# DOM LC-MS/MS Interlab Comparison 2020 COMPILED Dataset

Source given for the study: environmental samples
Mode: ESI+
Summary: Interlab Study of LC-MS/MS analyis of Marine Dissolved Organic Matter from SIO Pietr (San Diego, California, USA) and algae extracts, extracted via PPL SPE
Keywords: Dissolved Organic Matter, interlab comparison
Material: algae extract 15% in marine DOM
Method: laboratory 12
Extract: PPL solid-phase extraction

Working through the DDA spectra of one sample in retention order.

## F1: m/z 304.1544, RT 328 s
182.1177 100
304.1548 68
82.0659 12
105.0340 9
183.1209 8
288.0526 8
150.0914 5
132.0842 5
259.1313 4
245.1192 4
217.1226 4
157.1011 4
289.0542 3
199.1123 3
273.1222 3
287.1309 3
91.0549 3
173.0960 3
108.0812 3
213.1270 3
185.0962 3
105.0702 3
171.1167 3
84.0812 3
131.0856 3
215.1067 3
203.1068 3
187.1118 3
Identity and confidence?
Likely formula C17H21NO4 ([M+H]+, ion C17H22NO4+). Likely class: Benzene and substituted derivatives. (p = 0.99).
Peak formulas, by exact mass: 82.0659 = C5H8N+ | 105.0340 = C7H5O+ loss of C10H17NO3 | 150.0914 = C9H12NO+ loss of C8H10O3 | 182.1177 = C10H16NO2+ loss of C7H6O2 | 304.1548 = precursor

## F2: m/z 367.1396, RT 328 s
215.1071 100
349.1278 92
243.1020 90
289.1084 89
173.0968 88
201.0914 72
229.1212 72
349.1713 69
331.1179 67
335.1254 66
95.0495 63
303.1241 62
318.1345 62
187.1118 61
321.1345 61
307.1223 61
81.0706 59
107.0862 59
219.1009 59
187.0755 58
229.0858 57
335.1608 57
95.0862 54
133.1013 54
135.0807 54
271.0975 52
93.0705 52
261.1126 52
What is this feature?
Likely formula C18H22O8 ([M+H]+, ion C18H23O8+). (p = 0.94).
Peak formulas, by exact mass: 81.0706 = C6H9+ | 93.0705 = C7H9+ | 95.0495 = C6H7O+ | 95.0862 = C7H11+ | 107.0862 = C8H11+ | 135.0807 = C9H11O+ | 173.0968 = C12H13O+ loss of C6H10O7 | 187.0755 = C12H11O2+ loss of C6H12O6 | 187.1118 = C13H15O+ loss of C5H8O7 | 201.0914 = C13H13O2+ loss of C5H10O6 | 215.1071 = C14H15O2+ loss of C4H8O6 | 229.0858 = C14H13O3+ loss of C4H10O5 | 243.1020 = C15H15O3+ loss of C3H8O5 | 261.1126 = C15H17O4+ loss of C3H6O4 | 271.0975 = C16H15O4+ loss of C2H8O4 | 289.1084 = C16H17O5+ loss of C2H6O3 | 303.1241 = C17H19O5+ loss of CH2O2 + H2O | 321.1345 = C17H21O6+ loss of CH2O2 | 331.1179 = C18H19O6+ loss of 2 H2O

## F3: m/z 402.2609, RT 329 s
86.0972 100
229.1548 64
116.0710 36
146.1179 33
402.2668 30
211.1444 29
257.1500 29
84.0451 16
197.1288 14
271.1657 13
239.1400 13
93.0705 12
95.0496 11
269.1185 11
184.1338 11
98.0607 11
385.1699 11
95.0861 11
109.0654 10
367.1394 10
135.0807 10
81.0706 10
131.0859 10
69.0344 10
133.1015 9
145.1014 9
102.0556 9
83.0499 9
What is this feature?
Likely formula C19H35N3O6 ([M+H]+, ion C19H36N3O6+). Likely class: Polypeptides. (p = 0.91).
Peak formulas, by exact mass: 69.0344 = C4H5O+ | 81.0706 = C6H9+ | 83.0499 = C5H7O+ | 84.0451 = C4H6NO+ | 86.0972 = C5H12N+ | 93.0705 = C7H9+ | 95.0496 = C6H7O+ | 95.0861 = C7H11+ | 98.0607 = C5H8NO+ | 102.0556 = C4H8NO2+ | 109.0654 = C7H9O+ | 116.0710 = C5H10NO2+ | 131.0859 = C10H11+ | 135.0807 = C9H11O+ | 145.1014 = C11H13+ | 146.1179 = C7H16NO2+ | 184.1338 = C10H18NO2+ | 197.1288 = C10H17N2O2+ | 211.1444 = C11H19N2O2+ loss of C8H17NO4 | 229.1548 = C11H21N2O3+ loss of C8H15NO3 | 239.1400 = C12H19N2O3+ loss of C7H17NO3 | 257.1500 = C12H21N2O4+ loss of C7H15NO2 | 271.1657 = C13H23N2O4+ loss of C6H13NO2

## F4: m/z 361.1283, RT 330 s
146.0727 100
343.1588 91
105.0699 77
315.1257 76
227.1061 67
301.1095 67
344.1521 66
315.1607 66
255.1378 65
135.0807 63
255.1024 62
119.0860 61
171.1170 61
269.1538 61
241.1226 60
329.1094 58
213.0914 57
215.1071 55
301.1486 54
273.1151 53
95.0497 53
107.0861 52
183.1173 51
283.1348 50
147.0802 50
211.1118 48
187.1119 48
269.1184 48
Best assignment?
Ion formula C19H21O7+; adduct and structure open. (p = 0.98).
Peak formulas, by exact mass: 95.0497 = C6H7O+ | 105.0699 = C8H9+ | 107.0861 = C8H11+ | 119.0860 = C9H11+ | 135.0807 = C9H11O+ | 146.0727 = C10H10O+• | 147.0802 = C10H11O+ | 171.1170 = C13H15+ loss of C6H6O7 | 183.1173 = C14H15+ loss of C5H6O7 | 187.1119 = C13H15O+ loss of C6H6O6 | 211.1118 = C15H15O+ loss of C4H6O6 | 213.0914 = C14H13O2+ loss of C5H8O5 | 215.1071 = C14H15O2+ loss of C5H6O5 | 241.1226 = C16H17O2+ loss of C3H4O5 | 255.1024 = C16H15O3+ loss of C3H6O4 | 255.1378 = C17H19O2+ loss of C2H2O5 | 269.1184 = C17H17O3+ loss of C2H4O4 | 283.1348 = C18H19O3+ loss of CH2O4

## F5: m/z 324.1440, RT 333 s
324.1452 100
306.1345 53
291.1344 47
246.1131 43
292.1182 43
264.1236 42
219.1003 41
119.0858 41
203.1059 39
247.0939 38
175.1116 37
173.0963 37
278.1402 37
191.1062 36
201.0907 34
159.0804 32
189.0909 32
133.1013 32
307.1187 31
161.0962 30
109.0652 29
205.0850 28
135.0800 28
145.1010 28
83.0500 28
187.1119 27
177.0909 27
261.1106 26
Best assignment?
Ion formula C16H22NO6+; adduct and structure open. (p = 0.99).
Peak formulas, by exact mass: 83.0500 = C5H7O+ | 109.0652 = C7H9O+ | 119.0858 = C9H11+ | 135.0800 = C9H11O+ loss of C7H11NO5 | 145.1010 = C11H13+ loss of C5H9NO6 | 159.0804 = C11H11O+ loss of C5H11NO5 | 161.0962 = C11H13O+ loss of C5H9NO5 | 173.0963 = C12H13O+ loss of C4H9NO5 | 175.1116 = C12H15O+ loss of C4H7NO5 | 177.0909 = C11H13O2+ loss of C5H9NO4 | 187.1119 = C13H15O+ loss of C3H7NO5 | 189.0909 = C12H13O2+ loss of C4H9NO4 | 201.0907 = C13H13O2+ loss of C3H9NO4 | 246.1131 = C14H16NO3+ loss of C2H6O3 | 264.1236 = C14H18NO4+ loss of C2H4O2 | 278.1402 = C15H20NO4+ loss of CH2O2 | 292.1182 = C15H18NO5+ loss of CH4O | 306.1345 = C16H20NO5+ loss of H2O | 307.1187 = C16H19O6+ loss of NH3 | 324.1452 = precursor

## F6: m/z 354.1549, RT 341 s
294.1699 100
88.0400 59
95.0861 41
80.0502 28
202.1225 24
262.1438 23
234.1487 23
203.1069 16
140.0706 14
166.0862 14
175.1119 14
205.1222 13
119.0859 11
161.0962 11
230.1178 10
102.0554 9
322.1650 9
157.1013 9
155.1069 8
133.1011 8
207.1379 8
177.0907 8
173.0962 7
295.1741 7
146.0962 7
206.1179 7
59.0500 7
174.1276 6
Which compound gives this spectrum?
Ion formula C17H24NO7+; adduct and structure open. (p = 0.97).
Peak formulas, by exact mass: 59.0500 = C3H7O+ | 80.0502 = C5H6N+ | 88.0400 = C3H6NO2+ | 95.0861 = C7H11+ | 102.0554 = C4H8NO2+ | 119.0859 = C9H11+ | 140.0706 = C7H10NO2+ | 146.0962 = C10H12N+ | 155.1069 = C9H15O2+ loss of C8H9NO5 | 157.1013 = C12H13+ loss of C5H11NO7 | 161.0962 = C11H13O+ loss of C6H11NO6 | 166.0862 = C9H12NO2+ loss of C8H12O5 | 173.0962 = C12H13O+ loss of C5H11NO6 | 174.1276 = C12H16N+ loss of C5H8O7 | 175.1119 = C12H15O+ loss of C5H9NO6 | 177.0907 = C11H13O2+ loss of C6H11NO5 | 202.1225 = C13H16NO+ loss of C4H8O6 | 203.1069 = C13H15O2+ loss of C4H9NO5 | 205.1222 = C13H17O2+ loss of C4H7NO5 | 206.1179 = C12H16NO2+ loss of C5H8O5 | 207.1379 = C13H19O2+ loss of C4H5NO5 | 230.1178 = C14H16NO2+ loss of C3H8O5 | 234.1487 = C14H20NO2+ loss of C3H4O5 | 262.1438 = C15H20NO3+ loss of C2H4O4

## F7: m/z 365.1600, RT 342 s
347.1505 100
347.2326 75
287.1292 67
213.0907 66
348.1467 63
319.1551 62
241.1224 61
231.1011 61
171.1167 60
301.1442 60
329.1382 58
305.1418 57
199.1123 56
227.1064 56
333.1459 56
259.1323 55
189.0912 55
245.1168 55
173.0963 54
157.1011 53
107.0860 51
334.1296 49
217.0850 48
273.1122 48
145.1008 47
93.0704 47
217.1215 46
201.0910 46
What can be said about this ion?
Likely formula C19H24O7 ([M+H]+, ion C19H25O7+). (p = 0.92).
Peak formulas, by exact mass: 93.0704 = C7H9+ | 107.0860 = C8H11+ | 145.1008 = C11H13+ | 157.1011 = C12H13+ | 171.1167 = C13H15+ loss of C6H10O7 | 173.0963 = C12H13O+ loss of C7H12O6 | 189.0912 = C12H13O2+ loss of C7H12O5 | 199.1123 = C14H15O+ loss of C5H10O6 | 201.0910 = C13H13O2+ loss of C6H12O5 | 213.0907 = C14H13O2+ loss of C5H12O5 | 227.1064 = C15H15O2+ loss of C4H10O5 | 241.1224 = C16H17O2+ loss of C3H8O5 | 273.1122 = C16H17O4+ loss of C3H8O3 | 287.1292 = C17H19O4+ loss of C2H6O3 | 301.1442 = C18H21O4+ loss of CH2O2 + H2O | 319.1551 = C18H23O5+ loss of CH2O2 | 329.1382 = C19H21O5+ loss of 2 H2O | 347.1505 = C19H23O6+ loss of H2O

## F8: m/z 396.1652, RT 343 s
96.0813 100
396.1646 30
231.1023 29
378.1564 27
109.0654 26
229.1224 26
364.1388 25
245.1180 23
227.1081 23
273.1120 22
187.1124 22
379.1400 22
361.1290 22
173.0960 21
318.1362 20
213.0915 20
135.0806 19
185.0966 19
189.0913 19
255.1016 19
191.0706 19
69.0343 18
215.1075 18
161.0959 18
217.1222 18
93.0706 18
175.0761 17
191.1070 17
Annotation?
Ion formula C19H26NO8+; adduct and structure open. (p = 1.00).
Peak formulas, by exact mass: 69.0343 = C4H5O+ | 93.0706 = C7H9+ | 109.0654 = C7H9O+ | 135.0806 = C9H11O+ | 161.0959 = C11H13O+ | 173.0960 = C12H13O+ | 175.0761 = C11H11O2+ | 185.0966 = C13H13O+ | 187.1124 = C13H15O+ | 189.0913 = C12H13O2+ | 191.0706 = C11H11O3+ | 191.1070 = C12H15O2+ | 213.0915 = C14H13O2+ loss of C5H13NO6 | 215.1075 = C14H15O2+ loss of C5H11NO6 | 217.1222 = C14H17O2+ loss of C5H9NO6 | 227.1081 = C15H15O2+ loss of C4H11NO6 | 229.1224 = C15H17O2+ loss of C4H9NO6 | 231.1023 = C14H15O3+ loss of C5H11NO5 | 245.1180 = C15H17O3+ loss of C4H9NO5 | 255.1016 = C16H15O3+ loss of C3H11NO5 | 273.1120 = C16H17O4+ loss of C3H9NO4 | 361.1290 = C19H21O7+ loss of H2O + NH3 | 364.1388 = C18H22NO7+ loss of CH4O | 378.1564 = C19H24NO7+ loss of H2O | 379.1400 = C19H23O8+ loss of NH3 | 396.1646 = precursor

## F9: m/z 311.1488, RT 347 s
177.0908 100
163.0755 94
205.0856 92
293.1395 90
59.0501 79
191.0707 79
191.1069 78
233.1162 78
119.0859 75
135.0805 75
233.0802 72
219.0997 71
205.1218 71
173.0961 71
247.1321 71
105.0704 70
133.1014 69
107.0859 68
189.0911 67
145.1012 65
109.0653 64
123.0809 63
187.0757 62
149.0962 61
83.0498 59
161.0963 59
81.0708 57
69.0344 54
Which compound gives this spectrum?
Likely formula C16H22O6 ([M+H]+, ion C16H23O6+). (p = 0.98).
Peak formulas, by exact mass: 59.0501 = C3H7O+ | 69.0344 = C4H5O+ | 81.0708 = C6H9+ | 83.0498 = C5H7O+ | 105.0704 = C8H9+ | 107.0859 = C8H11+ | 109.0653 = C7H9O+ | 119.0859 = C9H11+ loss of C7H12O6 | 135.0805 = C9H11O+ loss of C7H12O5 | 145.1012 = C11H13+ loss of C5H10O6 | 149.0962 = C10H13O+ loss of C6H10O5 | 161.0963 = C11H13O+ loss of C5H10O5 | 163.0755 = C10H11O2+ loss of C6H12O4 | 173.0961 = C12H13O+ loss of C4H10O5 | 177.0908 = C11H13O2+ loss of C5H10O4 | 189.0911 = C12H13O2+ loss of C4H10O4 | 191.0707 = C11H11O3+ loss of C5H12O3 | 191.1069 = C12H15O2+ loss of C4H8O4 | 293.1395 = C16H21O5+ loss of H2O

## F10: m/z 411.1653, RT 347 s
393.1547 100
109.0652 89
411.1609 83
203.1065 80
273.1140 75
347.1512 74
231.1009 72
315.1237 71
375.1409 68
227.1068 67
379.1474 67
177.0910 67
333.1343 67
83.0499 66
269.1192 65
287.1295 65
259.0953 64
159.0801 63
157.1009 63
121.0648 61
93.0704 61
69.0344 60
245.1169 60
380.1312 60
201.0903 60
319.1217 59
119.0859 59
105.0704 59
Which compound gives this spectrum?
Likely formula C20H26O9 ([M+H]+, ion C20H27O9+). (p = 0.93).
Peak formulas, by exact mass: 69.0344 = C4H5O+ | 83.0499 = C5H7O+ | 93.0704 = C7H9+ | 105.0704 = C8H9+ | 109.0652 = C7H9O+ | 119.0859 = C9H11+ | 121.0648 = C8H9O+ | 157.1009 = C12H13+ | 159.0801 = C11H11O+ | 177.0910 = C11H13O2+ | 203.1065 = C13H15O2+ | 227.1068 = C15H15O2+ loss of C5H12O7 | 269.1192 = C17H17O3+ loss of C3H10O6 | 273.1140 = C16H17O4+ loss of C4H10O5 | 287.1295 = C17H19O4+ loss of C3H8O5 | 315.1237 = C18H19O5+ loss of C2H8O4 | 333.1343 = C18H21O6+ loss of C2H6O3 | 347.1512 = C19H23O6+ loss of CH2O2 + H2O | 393.1547 = C20H25O8+ loss of H2O

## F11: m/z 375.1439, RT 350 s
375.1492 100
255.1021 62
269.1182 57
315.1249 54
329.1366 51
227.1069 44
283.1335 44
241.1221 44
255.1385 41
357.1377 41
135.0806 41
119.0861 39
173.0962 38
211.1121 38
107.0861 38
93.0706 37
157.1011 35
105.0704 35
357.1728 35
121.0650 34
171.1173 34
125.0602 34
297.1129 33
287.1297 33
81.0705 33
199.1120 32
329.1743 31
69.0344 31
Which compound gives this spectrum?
Ion formula C20H23O7+; adduct and structure open. (p = 1.00).
Peak formulas, by exact mass: 69.0344 = C4H5O+ | 81.0705 = C6H9+ | 93.0706 = C7H9+ | 105.0704 = C8H9+ | 107.0861 = C8H11+ | 119.0861 = C9H11+ | 121.0650 = C8H9O+ | 125.0602 = C7H9O2+ | 135.0806 = C9H11O+ | 157.1011 = C12H13+ | 171.1173 = C13H15+ | 173.0962 = C12H13O+ | 199.1120 = C14H15O+ loss of C6H8O6 | 211.1121 = C15H15O+ loss of C5H8O6 | 227.1069 = C15H15O2+ loss of C5H8O5 | 255.1021 = C16H15O3+ loss of C4H8O4 | 255.1385 = C17H19O2+ loss of C3H4O5 | 269.1182 = C17H17O3+ loss of C3H6O4 | 283.1335 = C18H19O3+ loss of C2H4O4 | 287.1297 = C17H19O4+ loss of C3H4O3 | 297.1129 = C18H17O4+ loss of C2H6O3 | 315.1249 = C18H19O5+ loss of C2H4O2 | 375.1492 = precursor

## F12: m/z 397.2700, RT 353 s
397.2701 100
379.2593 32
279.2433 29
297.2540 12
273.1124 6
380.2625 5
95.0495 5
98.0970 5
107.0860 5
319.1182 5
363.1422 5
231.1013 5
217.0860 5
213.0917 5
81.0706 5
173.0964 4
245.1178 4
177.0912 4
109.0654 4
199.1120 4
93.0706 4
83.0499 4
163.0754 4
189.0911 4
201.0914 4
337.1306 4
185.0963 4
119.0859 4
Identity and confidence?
Tentative composition C21H37N2O5+. (p = 0.82).
Peak formulas, by exact mass: 81.0706 = C6H9+ | 83.0499 = C5H7O+ | 93.0706 = C7H9+ | 95.0495 = C6H7O+ | 98.0970 = C6H12N+ | 107.0860 = C8H11+ | 109.0654 = C7H9O+ | 119.0859 = C9H11+ | 163.0754 = C10H11O2+ | 173.0964 = C12H13O+ | 177.0912 = C11H13O2+ | 185.0963 = C13H13O+ | 189.0911 = C12H13O2+ | 199.1120 = C14H15O+ loss of C7H22N2O4 | 201.0914 = C13H13O2+ loss of C8H24N2O3 | 213.0917 = C14H13O2+ loss of C7H24N2O3 | 217.0860 = C13H13O3+ loss of C8H24N2O2 | 279.2433 = C17H31N2O+ loss of C4H6O4 | 297.2540 = C17H33N2O2+ loss of C4H4O3 | 379.2593 = C21H35N2O4+ loss of H2O | 397.2701 = precursor

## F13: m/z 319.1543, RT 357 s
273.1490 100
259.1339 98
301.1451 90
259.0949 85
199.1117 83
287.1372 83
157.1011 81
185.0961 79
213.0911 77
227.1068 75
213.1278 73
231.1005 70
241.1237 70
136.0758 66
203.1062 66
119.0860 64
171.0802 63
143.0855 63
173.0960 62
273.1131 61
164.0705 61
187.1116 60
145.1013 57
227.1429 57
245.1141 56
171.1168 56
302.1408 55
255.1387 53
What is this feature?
Unassigned.

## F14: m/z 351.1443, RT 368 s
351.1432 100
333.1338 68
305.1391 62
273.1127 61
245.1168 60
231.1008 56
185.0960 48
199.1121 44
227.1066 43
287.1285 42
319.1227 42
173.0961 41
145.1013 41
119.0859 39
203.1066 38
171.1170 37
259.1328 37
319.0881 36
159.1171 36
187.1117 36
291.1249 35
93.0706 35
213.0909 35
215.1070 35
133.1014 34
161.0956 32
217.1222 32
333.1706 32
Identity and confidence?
Ion formula C18H23O7+; adduct and structure open. (p = 1.00).
Peak formulas, by exact mass: 93.0706 = C7H9+ | 119.0859 = C9H11+ | 145.1013 = C11H13+ | 159.1171 = C12H15+ loss of C6H8O7 | 171.1170 = C13H15+ loss of C5H8O7 | 173.0961 = C12H13O+ loss of C6H10O6 | 185.0960 = C13H13O+ loss of C5H10O6 | 187.1117 = C13H15O+ loss of C5H8O6 | 199.1121 = C14H15O+ loss of C4H8O6 | 203.1066 = C13H15O2+ loss of C5H8O5 | 213.0909 = C14H13O2+ loss of C4H10O5 | 215.1070 = C14H15O2+ loss of C4H8O5 | 217.1222 = C14H17O2+ loss of C4H6O5 | 227.1066 = C15H15O2+ loss of C3H8O5 | 259.1328 = C16H19O3+ loss of C2H4O4 | 273.1127 = C16H17O4+ loss of C2H6O3 | 287.1285 = C17H19O4+ loss of CH2O2 + H2O | 305.1391 = C17H21O5+ loss of CH2O2 | 333.1338 = C18H21O6+ loss of H2O | 351.1432 = precursor

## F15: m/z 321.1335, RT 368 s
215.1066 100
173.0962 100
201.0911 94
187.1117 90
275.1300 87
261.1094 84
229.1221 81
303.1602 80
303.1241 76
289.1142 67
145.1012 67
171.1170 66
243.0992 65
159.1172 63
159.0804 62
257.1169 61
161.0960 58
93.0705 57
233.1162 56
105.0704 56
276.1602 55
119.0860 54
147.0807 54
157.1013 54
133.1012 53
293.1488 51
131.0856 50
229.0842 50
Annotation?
No annotation.

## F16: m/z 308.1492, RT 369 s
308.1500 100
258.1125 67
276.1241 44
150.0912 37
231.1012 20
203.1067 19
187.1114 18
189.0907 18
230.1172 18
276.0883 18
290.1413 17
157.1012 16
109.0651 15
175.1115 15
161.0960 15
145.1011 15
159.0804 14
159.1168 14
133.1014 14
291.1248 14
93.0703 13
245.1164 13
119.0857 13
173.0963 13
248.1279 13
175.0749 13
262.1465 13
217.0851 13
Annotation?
Ion formula C16H22NO5+; adduct and structure open. (p = 1.00).
Peak formulas, by exact mass: 93.0703 = C7H9+ | 109.0651 = C7H9O+ loss of C9H13NO4 | 119.0857 = C9H11+ loss of C7H11NO5 | 145.1011 = C11H13+ loss of C5H9NO5 | 150.0912 = C9H12NO+ loss of C7H10O4 | 157.1012 = C12H13+ loss of C4H9NO5 | 159.0804 = C11H11O+ loss of C5H11NO4 | 159.1168 = C12H15+ loss of C4H7NO5 | 161.0960 = C11H13O+ loss of C5H9NO4 | 173.0963 = C12H13O+ loss of C4H9NO4 | 175.1115 = C12H15O+ loss of C4H7NO4 | 189.0907 = C12H13O2+ loss of C4H9NO3 | 203.1067 = C13H15O2+ loss of C3H7NO3 | 248.1279 = C14H18NO3+ loss of C2H4O2 | 258.1125 = C15H16NO3+ loss of CH6O2 | 276.1241 = C15H18NO4+ loss of CH4O | 291.1248 = C16H19O5+ loss of NH3 | 308.1500 = precursor

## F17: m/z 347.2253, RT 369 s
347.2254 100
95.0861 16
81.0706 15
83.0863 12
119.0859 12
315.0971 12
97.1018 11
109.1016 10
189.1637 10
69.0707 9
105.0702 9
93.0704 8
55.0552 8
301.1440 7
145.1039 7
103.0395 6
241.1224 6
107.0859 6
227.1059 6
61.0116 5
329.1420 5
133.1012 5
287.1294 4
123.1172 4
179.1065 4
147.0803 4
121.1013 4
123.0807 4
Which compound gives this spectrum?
Ion C18H35O4S+; neutral C18H34O4S, RDBE 2; structure open.
Peak formulas, by exact mass: 55.0552 = C4H7+ | 61.0116 = C2H5S+ | 69.0707 = C5H9+ | 81.0706 = C6H9+ | 83.0863 = C6H11+ | 93.0704 = C7H9+ | 95.0861 = C7H11+ | 97.1018 = C7H13+ | 103.0395 = C4H7O3+ | 105.0702 = C8H9+ | 107.0859 = C8H11+ | 109.1016 = C8H13+ | 119.0859 = C9H11+ | 123.1172 = C9H15+ | 147.0803 = C10H11O+ | 179.1065 = C11H15O2+ loss of C7H20O2S | 189.1637 = C14H21+ loss of C4H14O4S | 347.2254 = precursor

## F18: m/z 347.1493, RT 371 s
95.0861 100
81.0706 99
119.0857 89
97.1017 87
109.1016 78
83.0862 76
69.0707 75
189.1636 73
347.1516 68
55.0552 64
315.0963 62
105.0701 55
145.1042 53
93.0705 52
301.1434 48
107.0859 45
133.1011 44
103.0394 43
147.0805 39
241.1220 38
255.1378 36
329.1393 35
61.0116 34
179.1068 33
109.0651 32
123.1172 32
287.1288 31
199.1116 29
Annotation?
Ion formula C19H23O6+; adduct and structure open. (p = 1.00).
Peak formulas, by exact mass: 55.0552 = C4H7+ | 69.0707 = C5H9+ | 81.0706 = C6H9+ | 83.0862 = C6H11+ | 93.0705 = C7H9+ | 95.0861 = C7H11+ | 97.1017 = C7H13+ | 103.0394 = C4H7O3+ | 105.0701 = C8H9+ | 107.0859 = C8H11+ | 109.0651 = C7H9O+ | 109.1016 = C8H13+ | 119.0857 = C9H11+ | 123.1172 = C9H15+ | 147.0805 = C10H11O+ | 179.1068 = C11H15O2+ loss of C8H8O4 | 199.1116 = C14H15O+ loss of C5H8O5 | 255.1378 = C17H19O2+ loss of C2H4O4 | 287.1288 = C17H19O4+ loss of C2H4O2 | 301.1434 = C18H21O4+ loss of CH2O2 | 329.1393 = C19H21O5+ loss of H2O | 347.1516 = precursor

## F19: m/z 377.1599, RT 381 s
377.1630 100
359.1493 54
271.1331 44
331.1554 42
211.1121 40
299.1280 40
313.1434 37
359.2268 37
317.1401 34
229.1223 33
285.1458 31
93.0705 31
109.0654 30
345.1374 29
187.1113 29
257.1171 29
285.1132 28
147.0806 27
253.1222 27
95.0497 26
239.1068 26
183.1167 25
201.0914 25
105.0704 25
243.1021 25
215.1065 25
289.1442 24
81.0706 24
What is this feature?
Unassigned.

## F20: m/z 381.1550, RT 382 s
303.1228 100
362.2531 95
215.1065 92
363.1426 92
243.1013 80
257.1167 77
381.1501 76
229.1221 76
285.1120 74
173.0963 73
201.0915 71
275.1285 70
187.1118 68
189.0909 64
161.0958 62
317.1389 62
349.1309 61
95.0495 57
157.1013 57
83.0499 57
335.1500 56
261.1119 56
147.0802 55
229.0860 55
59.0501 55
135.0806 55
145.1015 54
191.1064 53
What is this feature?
Likely formula C19H24O8 ([M+H]+, ion C19H25O8+). (p = 0.93).
Peak formulas, by exact mass: 59.0501 = C3H7O+ | 83.0499 = C5H7O+ | 95.0495 = C6H7O+ | 135.0806 = C9H11O+ | 145.1015 = C11H13+ | 147.0802 = C10H11O+ | 157.1013 = C12H13+ | 161.0958 = C11H13O+ | 173.0963 = C12H13O+ | 187.1118 = C13H15O+ loss of C6H10O7 | 189.0909 = C12H13O2+ loss of C7H12O6 | 191.1064 = C12H15O2+ loss of C7H10O6 | 201.0915 = C13H13O2+ loss of C6H12O6 | 215.1065 = C14H15O2+ loss of C5H10O6 | 229.0860 = C14H13O3+ loss of C5H12O5 | 229.1221 = C15H17O2+ loss of C4H8O6 | 261.1119 = C15H17O4+ loss of C4H8O4 | 275.1285 = C16H19O4+ loss of C3H6O4 | 285.1120 = C17H17O4+ loss of C2H8O4 | 303.1228 = C17H19O5+ loss of C2H6O3 | 317.1389 = C18H21O5+ loss of CH2O2 + H2O | 335.1500 = C18H23O6+ loss of CH2O2

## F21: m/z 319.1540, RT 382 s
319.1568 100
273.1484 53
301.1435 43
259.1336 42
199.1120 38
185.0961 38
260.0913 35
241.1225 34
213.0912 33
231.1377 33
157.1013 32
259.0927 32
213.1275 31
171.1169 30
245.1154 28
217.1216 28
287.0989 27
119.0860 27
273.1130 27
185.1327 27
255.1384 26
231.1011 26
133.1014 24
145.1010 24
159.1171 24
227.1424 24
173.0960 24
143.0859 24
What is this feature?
Ion formula C18H23O5+; adduct and structure open. (p = 0.99).
Peak formulas, by exact mass: 119.0860 = C9H11+ | 143.0859 = C11H11+ loss of C7H12O5 | 145.1010 = C11H13+ loss of C7H10O5 | 157.1013 = C12H13+ loss of C6H10O5 | 159.1171 = C12H15+ loss of C6H8O5 | 171.1169 = C13H15+ loss of C5H8O5 | 173.0960 = C12H13O+ loss of C6H10O4 | 185.0961 = C13H13O+ loss of C5H10O4 | 185.1327 = C14H17+ loss of C4H6O5 | 199.1120 = C14H15O+ loss of C4H8O4 | 213.0912 = C14H13O2+ loss of C4H10O3 | 213.1275 = C15H17O+ loss of C3H6O4 | 241.1225 = C16H17O2+ loss of C2H6O3 | 255.1384 = C17H19O2+ loss of CH2O2 + H2O | 259.1336 = C16H19O3+ loss of C2H4O2 | 273.1130 = C16H17O4+ loss of C2H6O | 273.1484 = C17H21O3+ loss of CH2O2 | 301.1435 = C18H21O4+ loss of H2O | 319.1568 = precursor

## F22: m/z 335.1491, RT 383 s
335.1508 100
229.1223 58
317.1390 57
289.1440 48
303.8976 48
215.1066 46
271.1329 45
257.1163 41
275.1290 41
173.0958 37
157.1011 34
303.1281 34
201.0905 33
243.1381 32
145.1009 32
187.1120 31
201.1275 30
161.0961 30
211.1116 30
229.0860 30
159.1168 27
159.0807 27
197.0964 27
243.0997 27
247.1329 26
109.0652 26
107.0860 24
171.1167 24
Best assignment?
Ion formula C18H23O6+; adduct and structure open. (p = 1.00).
Peak formulas, by exact mass: 107.0860 = C8H11+ | 109.0652 = C7H9O+ | 145.1009 = C11H13+ loss of C7H10O6 | 157.1011 = C12H13+ loss of C6H10O6 | 159.0807 = C11H11O+ loss of C7H12O5 | 159.1168 = C12H15+ loss of C6H8O6 | 161.0961 = C11H13O+ loss of C7H10O5 | 171.1167 = C13H15+ loss of C5H8O6 | 173.0958 = C12H13O+ loss of C6H10O5 | 187.1120 = C13H15O+ loss of C5H8O5 | 197.0964 = C14H13O+ loss of C4H10O5 | 201.1275 = C14H17O+ loss of C4H6O5 | 211.1116 = C15H15O+ loss of C3H8O5 | 215.1066 = C14H15O2+ loss of C4H8O4 | 229.0860 = C14H13O3+ loss of C4H10O3 | 229.1223 = C15H17O2+ loss of C3H6O4 | 243.1381 = C16H19O2+ loss of C2H4O4 | 247.1329 = C15H19O3+ loss of C3H4O3 | 271.1329 = C17H19O3+ loss of CH2O2 + H2O | 275.1290 = C16H19O4+ loss of C2H4O2 | 289.1440 = C17H21O4+ loss of CH2O2 | 317.1390 = C18H21O5+ loss of H2O | 335.1508 = precursor
